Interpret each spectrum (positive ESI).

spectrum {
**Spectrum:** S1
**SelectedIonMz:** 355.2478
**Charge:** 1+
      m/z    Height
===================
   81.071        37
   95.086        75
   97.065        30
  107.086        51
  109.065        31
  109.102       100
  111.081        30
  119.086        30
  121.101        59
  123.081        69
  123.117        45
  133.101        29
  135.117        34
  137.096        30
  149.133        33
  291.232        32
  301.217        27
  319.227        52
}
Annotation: Ion C20H35O5+, likely [M+H]+ of C20H34O5; structure open. (p = 0.77). tR 577 s.
Fragment ions: 81.071: C6H9+; 95.086: C7H11+; 97.065: C6H9O+; 107.086: C8H11+; 109.065: C7H9O+; 109.102: C8H13+; 111.081: C7H11O+; 119.086: C9H11+; 123.117: C9H15+; 149.133: C11H17+; 301.217: C20H29O2+ (3 H2O lost); 319.227: C20H31O3+ (2 H2O lost)

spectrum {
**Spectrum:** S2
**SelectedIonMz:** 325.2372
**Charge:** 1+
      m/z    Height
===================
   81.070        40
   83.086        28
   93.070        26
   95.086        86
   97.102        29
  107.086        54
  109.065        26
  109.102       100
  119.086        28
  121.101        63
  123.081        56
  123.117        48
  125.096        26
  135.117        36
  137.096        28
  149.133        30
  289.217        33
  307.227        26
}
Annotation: The ion is C19H33O4+. (p = 1.00). tR 578 s.
Fragment ions: 81.070: C6H9+; 83.086: C6H11+; 93.070: C7H9+; 95.086: C7H11+; 97.102: C7H13+; 107.086: C8H11+; 109.065: C7H9O+; 109.102: C8H13+; 119.086: C9H11+; 123.117: C9H15+; 125.096: C8H13O+; 149.133: C11H17+ (C8H16O4 lost); 289.217: C19H29O2+ (2 H2O lost); 307.227: C19H31O3+ (H2O lost)

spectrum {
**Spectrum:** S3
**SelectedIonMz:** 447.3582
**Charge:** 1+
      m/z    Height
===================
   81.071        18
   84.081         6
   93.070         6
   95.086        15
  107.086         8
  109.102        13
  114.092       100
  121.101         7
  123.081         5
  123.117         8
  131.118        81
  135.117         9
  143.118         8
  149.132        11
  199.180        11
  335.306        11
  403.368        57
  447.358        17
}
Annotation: Ion C27H47N2O3+, likely [M+H]+ of C27H46N2O3; structure open. Likely class: Prenol lipids. (p = 0.98). tR 578 s.
Fragment ions: 81.071: C6H9+; 84.081: C5H10N+; 93.070: C7H9+; 95.086: C7H11+; 107.086: C8H11+; 109.102: C8H13+; 114.092: C6H12NO+; 123.117: C9H15+; 131.118: C6H15N2O+; 143.118: C7H15N2O+; 149.132: C11H17+; 199.180: C11H23N2O+; 403.368: C26H47N2O+ (CO2 lost); 447.358: precursor

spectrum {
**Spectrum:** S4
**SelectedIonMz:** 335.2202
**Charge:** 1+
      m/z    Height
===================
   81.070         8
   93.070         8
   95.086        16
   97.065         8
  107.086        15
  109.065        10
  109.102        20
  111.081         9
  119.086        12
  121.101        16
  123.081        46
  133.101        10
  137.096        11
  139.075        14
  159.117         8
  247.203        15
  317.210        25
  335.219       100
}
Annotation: The ion is C18H32NaO4+. Another ion of the same compound would help confirm this. (p = 0.93). tR 579 s.
Fragment ions: 81.070: C6H9+; 93.070: C7H9+; 95.086: C7H11+; 97.065: C6H9O+; 107.086: C8H11+; 109.065: C7H9O+; 109.102: C8H13+; 111.081: C7H11O+; 119.086: C9H11+; 139.075: C8H11O2+ (C10H21NaO2 lost); 159.117: C12H15+ (C6H17NaO4 lost); 247.203: C15H28NaO+ (C3H4O3 lost); 317.210: C18H30NaO3+ (H2O lost); 335.219: precursor

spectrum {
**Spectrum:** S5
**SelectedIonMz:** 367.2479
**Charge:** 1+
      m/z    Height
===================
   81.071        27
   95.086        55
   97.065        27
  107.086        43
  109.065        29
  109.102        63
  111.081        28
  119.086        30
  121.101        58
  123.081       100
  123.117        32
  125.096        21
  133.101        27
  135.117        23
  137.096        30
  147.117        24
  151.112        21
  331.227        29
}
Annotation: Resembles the [M+H]+ spectrum of 6-Oxocativic acid (CC1=CC(=O)C2C(C)(C)CCCC2(C)C1CCC(C)CC(=O)O, m/z 321.2424); the precursor differs by +CH2O2. Likely C21H34O5, observed as [M+H]+. Treat the relationship as a lead only. tR 580 s.
Fragment ions: 81.071: C6H9+; 95.086: C7H11+; 97.065: C6H9O+; 107.086: C8H11+; 109.065: C7H9O+; 109.102: C8H13+; 119.086: C9H11+; 123.117: C9H15+; 147.117: C11H15+; 151.112: C10H15O+; 331.227: C21H31O3+ (2 H2O lost)

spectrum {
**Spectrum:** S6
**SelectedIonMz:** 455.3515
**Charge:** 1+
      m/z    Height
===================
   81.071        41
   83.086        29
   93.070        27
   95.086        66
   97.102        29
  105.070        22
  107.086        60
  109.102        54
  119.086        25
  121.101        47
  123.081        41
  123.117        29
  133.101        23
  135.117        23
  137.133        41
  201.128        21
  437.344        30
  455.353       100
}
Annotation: The ion is C30H47O3+. (p = 1.00). tR 582 s.
Fragment ions: 81.071: C6H9+; 83.086: C6H11+; 93.070: C7H9+; 95.086: C7H11+; 97.102: C7H13+; 105.070: C8H9+; 107.086: C8H11+; 109.102: C8H13+; 119.086: C9H11+; 123.117: C9H15+; 137.133: C10H17+; 201.128: C14H17O+; 437.344: C30H45O2+ (H2O lost); 455.353: precursor

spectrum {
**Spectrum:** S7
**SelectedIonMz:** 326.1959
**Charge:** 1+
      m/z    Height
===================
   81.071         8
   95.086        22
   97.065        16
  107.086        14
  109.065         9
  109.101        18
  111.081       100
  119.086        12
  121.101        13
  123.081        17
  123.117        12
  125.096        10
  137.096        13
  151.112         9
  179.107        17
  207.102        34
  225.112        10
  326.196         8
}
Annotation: Tentative composition C17H28NO5+. (p = 0.88). tR 582 s.
Fragment ions: 81.071: C6H9+; 95.086: C7H11+; 97.065: C6H9O+; 107.086: C8H11+; 109.065: C7H9O+; 109.101: C8H13+; 111.081: C7H11O+; 119.086: C9H11+; 123.117: C9H15+; 125.096: C8H13O+; 151.112: C10H15O+ (C7H13NO4 lost); 179.107: C11H15O2+ (C6H13NO3 lost); 207.102: C12H15O3+ (C5H13NO2 lost); 225.112: C12H17O4+ (C5H11NO lost); 326.196: precursor

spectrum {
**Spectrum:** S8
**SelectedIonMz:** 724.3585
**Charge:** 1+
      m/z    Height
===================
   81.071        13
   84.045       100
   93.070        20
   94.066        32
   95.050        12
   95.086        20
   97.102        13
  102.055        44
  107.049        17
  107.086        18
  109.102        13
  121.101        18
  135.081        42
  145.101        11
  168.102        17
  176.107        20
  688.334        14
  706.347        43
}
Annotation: Best formula C40H48F3N3O6 as [M+H]+; not identified further. tR 583 s.
Fragment ions: 81.071: C6H9+; 84.045: C4H6NO+; 95.086: C7H11+; 97.102: C7H13+; 102.055: C4H8NO2+; 107.049: C7H7O+; 107.086: C8H11+; 109.102: C8H13+; 168.102: C9H14NO2+; 176.107: C11H14NO+; 688.334: C40H46F2N2O6+•; 706.347: C40H47F3N3O5+ (H2O lost)

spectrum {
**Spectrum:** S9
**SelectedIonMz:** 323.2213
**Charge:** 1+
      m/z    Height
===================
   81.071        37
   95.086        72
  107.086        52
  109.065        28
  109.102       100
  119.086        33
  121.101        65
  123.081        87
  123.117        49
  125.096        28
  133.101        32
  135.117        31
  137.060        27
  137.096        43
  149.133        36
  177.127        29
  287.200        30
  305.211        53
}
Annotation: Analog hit: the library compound | CC1=C(CCC(C)CC(=O)O)C2(C)CCCC(C)(C)C2C(=O)C1 | [M+H]+ | delta +1.9793 | +O -CH2. Formula C19H30O4, [M+H]+. The scaffold is a hypothesis. tR 586 s.
Fragment ions: 81.071: C6H9+; 95.086: C7H11+; 107.086: C8H11+; 109.065: C7H9O+; 109.102: C8H13+; 119.086: C9H11+; 123.117: C9H15+; 125.096: C8H13O+ (C11H18O3 lost); 137.060: C8H9O2+ (C11H22O2 lost); 149.133: C11H17+ (C8H14O4 lost); 177.127: C12H17O+ (C7H14O3 lost); 287.200: C19H27O2+ (2 H2O lost)

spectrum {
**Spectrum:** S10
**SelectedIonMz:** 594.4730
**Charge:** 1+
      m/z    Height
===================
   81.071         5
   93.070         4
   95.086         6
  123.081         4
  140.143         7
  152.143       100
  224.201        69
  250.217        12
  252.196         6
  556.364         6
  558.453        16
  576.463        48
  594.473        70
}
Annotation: The ion is C35H64NO6+. (p = 0.98). tR 587 s.
Fragment ions: 81.071: C6H9+; 93.070: C7H9+; 95.086: C7H11+; 140.143: C9H18N+; 152.143: C10H18N+; 224.201: C14H26NO+; 250.217: C16H28NO+; 252.196: C15H26NO2+; 558.453: C35H60NO4+ (2 H2O lost); 576.463: C35H62NO5+ (H2O lost); 594.473: precursor

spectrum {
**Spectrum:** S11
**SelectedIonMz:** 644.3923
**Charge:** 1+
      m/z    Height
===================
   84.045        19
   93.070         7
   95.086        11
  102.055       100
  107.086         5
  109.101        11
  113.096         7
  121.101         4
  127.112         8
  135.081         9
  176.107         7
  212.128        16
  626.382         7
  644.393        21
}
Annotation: C33H59NO9P+ fits the precursor and fragments; [M+H]+ of C33H58NO9P. Structure not assigned. tR 590 s.
Fragment ions: 84.045: C4H6NO+; 93.070: C7H9+; 95.086: C7H11+; 102.055: C4H8NO2+; 107.086: C8H11+; 109.101: C8H13+; 113.096: C7H13O+; 127.112: C8H15O+; 176.107: C11H14NO+; 212.128: C11H18NO3+; 626.382: C33H57NO8P+ (H2O lost); 644.393: precursor

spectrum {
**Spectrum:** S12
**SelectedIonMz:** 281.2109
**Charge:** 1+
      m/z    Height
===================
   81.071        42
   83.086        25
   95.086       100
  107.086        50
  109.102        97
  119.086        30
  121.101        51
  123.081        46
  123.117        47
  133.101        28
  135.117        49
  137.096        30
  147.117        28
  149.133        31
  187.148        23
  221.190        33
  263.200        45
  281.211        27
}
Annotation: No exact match. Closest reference: 5-hydroxyculmorin, CC1(C)C(O)CCC2(C)C3C(O)CC2(C)C(O)C31 ([M+H-H2O]+ 237.1849), shifted by +44.0262 (+C2H4O). That gives C17H29O3+. The scaffold is a hypothesis. tR 597 s.
Fragment ions: 81.071: C6H9+; 83.086: C6H11+ (C11H18O3 lost); 95.086: C7H11+ (C10H18O3 lost); 107.086: C8H11+ (C9H18O3 lost); 109.102: C8H13+ (C9H16O3 lost); 119.086: C9H11+ (C8H18O3 lost); 123.117: C9H15+ (C8H14O3 lost); 147.117: C11H15+ (C6H14O3 lost); 149.133: C11H17+ (C6H12O3 lost); 221.190: C15H25O+ (C2H4O2 lost); 281.211: precursor

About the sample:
Source given for the study: environmental samples
Instrument: Q Exactive
Material: seawater dissolved organic matter
Extract: PPL solid-phase extraction
Method: positive mode
Study: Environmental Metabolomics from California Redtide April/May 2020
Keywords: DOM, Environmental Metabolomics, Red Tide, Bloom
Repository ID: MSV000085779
